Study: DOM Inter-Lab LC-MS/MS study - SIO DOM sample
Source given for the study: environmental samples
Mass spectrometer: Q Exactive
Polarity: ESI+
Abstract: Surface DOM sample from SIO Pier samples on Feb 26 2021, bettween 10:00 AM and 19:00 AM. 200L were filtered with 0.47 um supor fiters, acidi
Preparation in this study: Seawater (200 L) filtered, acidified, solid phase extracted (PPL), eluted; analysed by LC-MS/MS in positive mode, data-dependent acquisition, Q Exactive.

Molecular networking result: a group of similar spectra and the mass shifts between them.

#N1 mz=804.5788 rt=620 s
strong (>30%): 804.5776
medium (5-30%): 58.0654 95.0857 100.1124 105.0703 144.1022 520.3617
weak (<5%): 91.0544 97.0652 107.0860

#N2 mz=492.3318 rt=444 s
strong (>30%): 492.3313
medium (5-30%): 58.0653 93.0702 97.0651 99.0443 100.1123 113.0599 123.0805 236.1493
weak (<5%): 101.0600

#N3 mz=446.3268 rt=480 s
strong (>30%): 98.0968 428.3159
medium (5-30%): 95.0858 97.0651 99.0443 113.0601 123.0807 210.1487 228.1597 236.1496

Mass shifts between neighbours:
N1 - N2: 312.2470 (+C22H32O)
N2 - N3: 46.0049 (+CH2O2)

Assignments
N2: Main product ions: 236.1493 C10H22NO5+, 113.0599 C6H9O2+, 100.1123 C6H14N+, 99.0443 C5H7O2+, 97.0651 C6H9O+, 58.0653 C3H8N+. Level 3: LDGTS 18:5 | C28H45NO6 | [M+H]+.
N1: Level 3: DGTS 40:10 | C50H77NO7 | [M+H]+.
N3: Composition C27H44NO4+; not identified further.
